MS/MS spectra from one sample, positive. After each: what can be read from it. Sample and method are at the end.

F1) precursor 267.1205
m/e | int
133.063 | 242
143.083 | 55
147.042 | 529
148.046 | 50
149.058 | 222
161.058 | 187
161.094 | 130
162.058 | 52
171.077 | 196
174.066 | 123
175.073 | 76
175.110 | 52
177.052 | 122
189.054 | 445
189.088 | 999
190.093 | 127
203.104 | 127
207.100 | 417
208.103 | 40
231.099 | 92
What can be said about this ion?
Ion C14H19O5+, likely [M+H]+ of C14H18O5; structure open. Class: Coumarans. It comes off at 3.5 min.
Ranked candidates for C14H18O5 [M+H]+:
- CC(C)(O)C1Cc2c(ccc(CCC(=O)O)c2O)O1 (26%)
- CC(C)(O)C1Cc2ccc(CCC(=O)O)c(O)c2O1 (20%)
- CC(C)(O)C1Cc2cc(CCC(=O)O)c(O)cc2O1 (in silico) (4%)
- CC1(C)Oc2cc(O)c(CCC(=O)O)cc2CC1O (4%)
- none of these (46%)
Assigned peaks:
- m/z 231.099 C14H15O3+ (2 H2O lost)
- m/z 207.100 C12H15O3+ (C2H4O2 lost)
- m/z 203.104 C13H15O2+ (CH2O2 + H2O lost)
- m/z 189.088 C12H13O2+ (C2H6O3 lost)
- m/z 189.054 C11H9O3+ (C3H10O2 lost)
- m/z 177.052 C10H9O3+ (C4H10O2 lost)
- m/z 175.110 C12H15O+ (C2H4O4 lost)
- m/z 175.073 C11H11O2+ (C3H8O3 lost)
- m/z 171.077 C12H11O+ (C2H8O4 lost)
- m/z 161.094 C11H13O+ (C3H6O4 lost)
- m/z 161.058 C10H9O2+ (C4H10O3 lost)
- m/z 149.058 C9H9O2+ (C5H10O3 lost)
- m/z 147.042 C9H7O2+ (C5H12O3 lost)
- m/z 143.083 C11H11+ (C3H8O5 lost)
- m/z 133.063 C9H9O+ (C5H10O4 lost)

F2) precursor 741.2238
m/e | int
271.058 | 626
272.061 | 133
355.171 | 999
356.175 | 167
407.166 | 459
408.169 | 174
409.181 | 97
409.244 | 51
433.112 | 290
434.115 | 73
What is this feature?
Composition C33H41O19+; not identified further. It comes off at 3.6 min.
Ranked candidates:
- CC1OC(OC2C(Oc3cc(O)c4c(=O)cc(-c5ccc(OC6OC(CO)C(O)C(O)C6O)cc5)oc4c3)OC(CO)C(O)C2O)C(O)C(O)C1O as [M+H]+ (6%)
- Pelargonidin 3-robinobioside-5-glucoside, CC1OC(OCC2OC(Oc3cc4c(OC5OC(CO)C(O)C(O)C5O)cc(O)cc4[o+]c3-c3ccc(O)cc3)C(O)C(O)C2O)C(O)C(O)C1O as [M]+ (6%)
- none of these (88%)
Assigned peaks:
- m/z 409.181 C21H29O8+
- m/z 355.171 C18H27O7+
- m/z 271.058 C15H11O5+

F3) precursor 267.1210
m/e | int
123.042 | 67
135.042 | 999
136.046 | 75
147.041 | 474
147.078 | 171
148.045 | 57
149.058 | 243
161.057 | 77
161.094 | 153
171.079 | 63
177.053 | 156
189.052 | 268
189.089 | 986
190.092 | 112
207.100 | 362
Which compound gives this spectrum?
Ion C14H19O5+, likely [M+H]+ of C14H18O5; structure open. Class: Coumarans. It comes off at 3.6 min.
Ranked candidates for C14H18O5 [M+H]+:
- CC(C)(O)C1Cc2c(ccc(CCC(=O)O)c2O)O1 (33%)
- CC1(C)Oc2cc(O)c(CCC(=O)O)cc2CC1O (8%)
- CC(C)(O)C1Cc2ccc(CCC(=O)O)c(O)c2O1 (5%)
- CC(C)(O)C1Cc2cc(CCC(=O)O)c(O)cc2O1 (in silico) (4%)
- none of these (50%)
Assigned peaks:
- m/z 207.100 C12H15O3+ (C2H4O2 lost)
- m/z 189.089 C12H13O2+ (C2H6O3 lost)
- m/z 189.052 C11H9O3+ (C3H10O2 lost)
- m/z 177.053 C10H9O3+ (C4H10O2 lost)
- m/z 171.079 C12H11O+ (C2H8O4 lost)
- m/z 161.094 C11H13O+ (C3H6O4 lost)
- m/z 161.057 C10H9O2+ (C4H10O3 lost)
- m/z 149.058 C9H9O2+ (C5H10O3 lost)
- m/z 147.078 C10H11O+ (C4H8O4 lost)
- m/z 147.041 C9H7O2+ (C5H12O3 lost)
- m/z 135.042 C8H7O2+ (C6H12O3 lost)
- m/z 123.042 C7H7O2+ (C7H12O3 lost)

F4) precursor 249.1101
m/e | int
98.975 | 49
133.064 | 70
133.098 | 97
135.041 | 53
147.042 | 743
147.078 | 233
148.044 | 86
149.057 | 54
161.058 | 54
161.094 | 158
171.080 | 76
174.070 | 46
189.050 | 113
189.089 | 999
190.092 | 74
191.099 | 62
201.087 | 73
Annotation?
Composition C14H17O4+; not identified further. It comes off at 3.6 min.
Ranked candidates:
- 3-(7-hydroxy-2,2-dimethylchromen-6-yl)propanoic acid, CC1(C)C=Cc2cc(CCC(=O)O)c(O)cc2O1 as [M+H]+ (11%)
- CC(C)(O)C1Cc2c(ccc(CCC(=O)O)c2O)O1 as [M+H-H2O]+ (3%)
- none of these (86%)
Assigned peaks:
- m/z 201.087 C13H13O2+ (CH4O2 lost)
- m/z 189.089 C12H13O2+ (C2H4O2 lost)
- m/z 189.050 C11H9O3+ (C3H8O lost)
- m/z 171.080 C12H11O+ (C2H6O3 lost)
- m/z 161.094 C11H13O+ (C3H4O3 lost)
- m/z 161.058 C10H9O2+ (C4H8O2 lost)
- m/z 149.057 C9H9O2+ (C5H8O2 lost)
- m/z 147.078 C10H11O+ (C4H6O3 lost)
- m/z 147.042 C9H7O2+ (C5H10O2 lost)
- m/z 135.041 C8H7O2+ (C6H10O2 lost)
- m/z 133.098 C10H13+ (C4H4O4 lost)
- m/z 133.064 C9H9O+ (C5H8O3 lost)

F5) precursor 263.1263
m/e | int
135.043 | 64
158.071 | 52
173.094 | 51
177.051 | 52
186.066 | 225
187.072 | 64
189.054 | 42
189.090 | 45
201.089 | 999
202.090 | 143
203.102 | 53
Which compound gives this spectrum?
Ion C15H19O4+, likely [M+H]+ of C15H18O4; structure open. It comes off at 3.7 min.
Assigned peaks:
- m/z 203.102 C13H15O2+ (C2H4O2 lost)
- m/z 201.089 C13H13O2+ (C2H6O2 lost)
- m/z 189.090 C12H13O2+ (C3H6O2 lost)
- m/z 189.054 C11H9O3+ (C4H10O lost)
- m/z 177.051 C10H9O3+ (C5H10O lost)
- m/z 173.094 C12H13O+ (C3H6O3 lost)
- m/z 135.043 C8H7O2+ (C7H12O2 lost)

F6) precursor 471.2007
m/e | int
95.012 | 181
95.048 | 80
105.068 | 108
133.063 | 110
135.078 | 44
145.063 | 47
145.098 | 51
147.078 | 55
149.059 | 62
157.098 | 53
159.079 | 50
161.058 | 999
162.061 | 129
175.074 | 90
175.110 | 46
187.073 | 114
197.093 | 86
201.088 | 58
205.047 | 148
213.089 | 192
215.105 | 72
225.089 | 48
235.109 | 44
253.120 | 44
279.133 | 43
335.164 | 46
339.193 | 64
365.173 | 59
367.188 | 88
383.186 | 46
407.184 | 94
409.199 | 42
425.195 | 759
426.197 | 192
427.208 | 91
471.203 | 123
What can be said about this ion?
Formula C26H30O8, ion [M+H]+. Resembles Limonin (CC1(C)OC2CC(=O)OCC23C1CC(=O)C1(C)C3CCC2(C)C(c3ccoc3)OC(=O)C3OC321) but not peak for peak; possibly an isomer. Class: Prenol lipids. It comes off at 3.7 min.
Assigned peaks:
- m/z 427.208 C25H31O6+ (CO2 lost)
- m/z 425.195 C25H29O6+ (CH2O2 lost)
- m/z 409.199 C25H29O5+ (CH2O3 lost)
- m/z 407.184 C25H27O5+ (CH2O2 + H2O lost)
- m/z 367.188 C23H27O4+ (C3H4O4 lost)
- m/z 365.173 C23H25O4+ (C3H6O4 lost)
- m/z 339.193 C22H27O3+ (C4H4O5 lost)
- m/z 279.133 C19H19O2+ (C7H12O6 lost)
- m/z 253.120 C17H17O2+
- m/z 215.105 C14H15O2+
- m/z 213.089 C14H13O2+
- m/z 205.047 C11H9O4+
- m/z 201.088 C13H13O2+
- m/z 197.093 C14H13O+
- m/z 187.073 C12H11O2+
- m/z 175.074 C11H11O2+
- m/z 161.058 C10H9O2+
- m/z 159.079 C11H11O+
- m/z 157.098 C12H13+
- m/z 149.059 C9H9O2+
- m/z 147.078 C10H11O+
- m/z 145.063 C10H9O+
- m/z 135.078 C9H11O+
- m/z 133.063 C9H9O+
- m/z 105.068 C8H9+
- m/z 95.048 C6H7O+
- m/z 95.012 C5H3O2+

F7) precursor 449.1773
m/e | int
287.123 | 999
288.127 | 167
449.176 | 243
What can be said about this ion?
Ion C21H30NaO9+, likely [M+Na]+ of C21H30O9; structure open. It comes off at 3.8 min.
Assigned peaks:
- m/z 449.176 C21H30NaO9+ precursor
- m/z 287.123 C15H20NaO4+ (C6H10O5 lost)

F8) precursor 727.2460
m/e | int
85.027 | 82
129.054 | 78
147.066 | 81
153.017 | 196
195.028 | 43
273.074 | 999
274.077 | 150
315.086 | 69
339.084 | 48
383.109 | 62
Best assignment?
Composition C33H43O18+; not identified further. Class: Flavonoids. It comes off at 3.9 min.
Assigned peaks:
- m/z 383.109 C21H19O7+
- m/z 339.084 C19H15O6+
- m/z 273.074 C15H13O5+
- m/z 195.028 C9H7O5+
- m/z 153.017 C7H5O4+
- m/z 129.054 C6H9O3+
- m/z 85.027 C4H5O2+

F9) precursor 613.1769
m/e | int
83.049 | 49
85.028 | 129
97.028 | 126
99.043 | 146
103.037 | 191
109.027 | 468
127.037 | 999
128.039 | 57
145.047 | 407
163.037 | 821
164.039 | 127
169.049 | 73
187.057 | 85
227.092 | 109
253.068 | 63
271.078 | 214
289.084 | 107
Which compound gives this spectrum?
Composition C27H33O16+; not identified further. It comes off at 4.0 min.
Assigned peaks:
- m/z 289.084 C19H13O3+
- m/z 271.078 C12H15O7+
- m/z 253.068 C12H13O6+
- m/z 187.057 C8H11O5+
- m/z 169.049 C8H9O4+
- m/z 163.037 C9H7O3+
- m/z 145.047 C6H9O4+
- m/z 127.037 C6H7O3+
- m/z 109.027 C6H5O2+
- m/z 103.037 C4H7O3+
- m/z 99.043 C5H7O2+
- m/z 97.028 C5H5O2+
- m/z 85.028 C4H5O2+
- m/z 83.049 C5H7O+

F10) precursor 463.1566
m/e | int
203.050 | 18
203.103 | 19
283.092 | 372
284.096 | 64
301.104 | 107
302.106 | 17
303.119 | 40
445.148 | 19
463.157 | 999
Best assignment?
Ion C21H28NaO10+, likely [M+Na]+ of C21H28O10; structure open. It comes off at 4.1 min.
Ranked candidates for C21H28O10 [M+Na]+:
- COc1ccc2ccc(=O)oc2c1CC(O)C(C)(C)OC1OC(CO)C(O)C(O)C1O (18%)
- none of these (82%)
Assigned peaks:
- m/z 463.157 C21H28NaO10+ precursor
- m/z 283.092 C15H16NaO4+ (C6H12O6 lost)
- m/z 203.050 C6H12NaO6+

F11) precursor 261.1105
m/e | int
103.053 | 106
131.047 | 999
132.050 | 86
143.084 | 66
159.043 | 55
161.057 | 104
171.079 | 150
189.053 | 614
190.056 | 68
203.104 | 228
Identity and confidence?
Composition C15H17O4+; not identified further. Class: Coumarins and derivatives. It comes off at 4.1 min.
Assigned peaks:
- m/z 203.104 C13H15O2+ (C2H2O2 lost)
- m/z 189.053 C11H9O3+ (C4H8O lost)
- m/z 171.079 C12H11O+ (C3H6O3 lost)
- m/z 161.057 C10H9O2+ (C5H8O2 lost)
- m/z 159.043 C10H7O2+ (C5H10O2 lost)
- m/z 143.084 C11H11+ (C4H6O4 lost)
- m/z 131.047 C9H7O+ (C6H10O3 lost)
- m/z 103.053 C8H7+ (C7H10O4 lost)

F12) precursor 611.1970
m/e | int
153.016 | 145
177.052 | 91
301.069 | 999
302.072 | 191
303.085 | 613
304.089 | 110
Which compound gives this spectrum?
Formula C28H34O15, ion [M+H]+. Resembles Hesperidin (COc1ccc(C2CC(=O)c3c(O)cc(OC4OC(COC5OC(C)C(O)C(O)C5O)C(O)C(O)C4O)cc3O2)cc1O) but not peak for peak; possibly an isomer. The spectrum does not separate it from Neohesperidin (COc1ccc(C2CC(=O)c3c(O)cc(OC4OC(CO)C(O)C(O)C4OC4OC(C)C(O)C(O)C4O)cc3O2)cc1O). Class: Phenylpropanoids and polyketides / Flavonoids. It comes off at 4.1 min.
Assigned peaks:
- m/z 303.085 C16H15O6+
- m/z 301.069 C16H13O6+
- m/z 177.052 C10H9O3+
- m/z 153.016 C7H5O4+

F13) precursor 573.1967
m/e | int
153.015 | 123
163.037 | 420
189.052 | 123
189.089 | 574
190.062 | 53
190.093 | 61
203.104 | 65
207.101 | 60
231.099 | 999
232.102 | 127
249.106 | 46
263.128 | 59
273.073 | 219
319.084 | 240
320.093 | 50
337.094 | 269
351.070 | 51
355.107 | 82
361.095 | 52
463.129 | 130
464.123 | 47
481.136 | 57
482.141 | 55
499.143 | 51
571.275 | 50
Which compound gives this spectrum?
Composition C29H33O12+; not identified further. It comes off at 4.2 min.
Assigned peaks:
- m/z 463.129 C26H23O8+ (C3H10O4 lost)
- m/z 351.070 C16H15O9+
- m/z 319.084 C9H19O12+
- m/z 273.073 C15H13O5+
- m/z 231.099 C14H15O3+
- m/z 207.101 C12H15O3+
- m/z 203.104 C13H15O2+
- m/z 189.089 C12H13O2+
- m/z 189.052 C11H9O3+
- m/z 163.037 C9H7O3+
- m/z 153.015 C7H5O4+

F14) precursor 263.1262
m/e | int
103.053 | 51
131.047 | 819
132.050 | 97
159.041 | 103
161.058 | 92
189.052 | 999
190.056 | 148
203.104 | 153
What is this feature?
Ion C15H19O4+, likely [M+H]+ of C15H18O4; structure open. Class: Coumarins and derivatives. It comes off at 4.3 min.
Ranked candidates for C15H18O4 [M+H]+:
- Osthol, COc1ccc2ccc(=O)oc2c1CCC(C)(C)O (10%)
- COc1ccc2ccc(=O)oc2c1CC(O)C(C)C (in silico) (7%)
- none of these (83%)
Assigned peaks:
- m/z 203.104 C13H15O2+ (C2H4O2 lost)
- m/z 189.052 C11H9O3+ (C4H10O lost)
- m/z 161.058 C10H9O2+ (C5H10O2 lost)
- m/z 159.041 C10H7O2+ (C5H12O2 lost)
- m/z 131.047 C9H7O+ (C6H12O3 lost)
- m/z 103.053 C8H7+ (C7H12O4 lost)

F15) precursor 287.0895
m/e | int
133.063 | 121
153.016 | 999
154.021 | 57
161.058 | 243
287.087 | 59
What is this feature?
Level 2: isosakuranetin | C16H14O5 | [M+H]+ | COc1ccc(C2CC(=O)c3c(O)cc(O)cc3O2)cc1 Isomers are not excluded. Compound class: Flavonoids. It comes off at 4.6 min.
Assigned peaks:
- m/z 287.087 C16H15O5+ precursor
- m/z 161.058 C10H9O2+ (C6H6O3 lost)
- m/z 153.016 C7H5O4+ (C9H10O lost)
- m/z 133.063 C9H9O+ (C7H6O4 lost)

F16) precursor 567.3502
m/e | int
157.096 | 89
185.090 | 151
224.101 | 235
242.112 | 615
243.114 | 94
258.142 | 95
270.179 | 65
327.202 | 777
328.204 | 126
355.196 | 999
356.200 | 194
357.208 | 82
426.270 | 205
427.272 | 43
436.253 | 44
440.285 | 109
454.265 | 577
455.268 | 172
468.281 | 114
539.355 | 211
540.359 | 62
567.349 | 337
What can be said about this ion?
Ion C27H47N6O7+, likely [M+H]+ of C27H46N6O7; structure open. Class: Carboxylic acids and derivatives. It comes off at 4.7 min.
Ranked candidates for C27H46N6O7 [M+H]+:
- Cyclo(glycylleucylvalylleucylprolylseryl), CC(C)CC1N=C(O)C(C(C)C)N=C(O)C(CC(C)C)N=C(O)CN=C(O)C(CO)N=C(O)C2CCCN2C1=O (9%)
- CCC(C)C1NC(=O)CNC(=O)C(CO)NC(=O)C2CCCN2C(=O)C(C(C)CC)NC(=O)C(C(C)C)NC1=O (in silico) (6%)
- none of these (85%)
Assigned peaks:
- m/z 567.349 C27H47N6O7+ precursor
- m/z 539.355 C26H47N6O6+ (CO lost)
- m/z 468.281 C22H38N5O6+ (C5H9NO lost)
- m/z 355.196 C16H27N4O5+
- m/z 258.142 C11H20N3O4+
- m/z 242.112 C10H16N3O4+
- m/z 224.101 C10H14N3O3+
- m/z 185.090 C8H13N2O3+
- m/z 157.096 C7H13N2O2+

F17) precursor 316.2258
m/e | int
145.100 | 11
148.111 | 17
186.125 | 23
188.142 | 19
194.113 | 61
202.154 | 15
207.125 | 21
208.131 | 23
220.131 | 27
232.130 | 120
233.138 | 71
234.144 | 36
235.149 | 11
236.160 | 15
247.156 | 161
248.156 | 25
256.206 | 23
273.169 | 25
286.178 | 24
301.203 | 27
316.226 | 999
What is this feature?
Composition C20H30NO2+; not identified further. It comes off at 4.7 min.
Assigned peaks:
- m/z 316.226 C20H30NO2+ precursor
- m/z 286.178 C18H24NO2+ (C2H6 lost)
- m/z 236.160 C14H22NO2+ (C6H8 lost)
- m/z 234.144 C14H20NO2+ (C6H10 lost)
- m/z 232.130 C14H18NO2+ (C6H12 lost)
- m/z 220.131 C13H18NO2+ (C7H12 lost)
- m/z 208.131 C12H18NO2+ (C8H12 lost)
- m/z 194.113 C11H16NO2+ (C9H14 lost)
- m/z 188.142 C13H18N+ (C7H12O2 lost)
- m/z 186.125 C13H16N+ (C7H14O2 lost)
- m/z 148.111 C10H14N+ (C10H16O2 lost)
- m/z 145.100 C11H13+ (C9H17NO2 lost)

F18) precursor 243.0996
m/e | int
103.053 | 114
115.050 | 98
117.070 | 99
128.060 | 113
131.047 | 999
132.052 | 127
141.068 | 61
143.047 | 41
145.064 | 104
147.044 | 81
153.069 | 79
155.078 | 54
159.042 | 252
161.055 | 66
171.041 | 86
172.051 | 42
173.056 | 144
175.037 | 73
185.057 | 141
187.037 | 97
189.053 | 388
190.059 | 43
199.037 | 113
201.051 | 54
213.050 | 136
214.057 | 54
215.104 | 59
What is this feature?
Composition C15H15O3+; not identified further. Class: Coumarins and derivatives. It comes off at 4.9 min.
Assigned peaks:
- m/z 215.104 C14H15O2+ (CO lost)
- m/z 213.050 C13H9O3+ (C2H6 lost)
- m/z 201.051 C12H9O3+ (C3H6 lost)
- m/z 199.037 C12H7O3+ (C3H8 lost)
- m/z 189.053 C11H9O3+ (C4H6 lost)
- m/z 187.037 C11H7O3+ (C4H8 lost)
- m/z 185.057 C12H9O2+ (C3H6O lost)
- m/z 175.037 C10H7O3+ (C5H8 lost)
- m/z 173.056 C11H9O2+ (C4H6O lost)
- m/z 171.041 C11H7O2+ (C4H8O lost)
- m/z 159.042 C10H7O2+ (C5H8O lost)
- m/z 153.069 C12H9+ (C3H6O3 lost)
- m/z 147.044 C9H7O2+ (C6H8O lost)
- m/z 145.064 C10H9O+ (C5H6O2 lost)
- m/z 143.047 C10H7O+ (C5H8O2 lost)
- m/z 141.068 C11H9+ (C4H6O3 lost)
- m/z 131.047 C9H7O+ (C6H8O2 lost)
- m/z 117.070 C9H9+ (C6H6O3 lost)
- m/z 103.053 C8H7+ (C7H8O3 lost)

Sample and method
Source given for the study: food metagenome
Mass spectrometer: maXis
Study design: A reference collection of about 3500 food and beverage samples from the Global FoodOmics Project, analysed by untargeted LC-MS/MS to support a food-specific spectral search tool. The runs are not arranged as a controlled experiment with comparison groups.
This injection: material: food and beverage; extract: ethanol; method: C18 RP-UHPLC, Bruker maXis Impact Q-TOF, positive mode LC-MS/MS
Title: Global Foodomics dataset 3500
Keywords: food
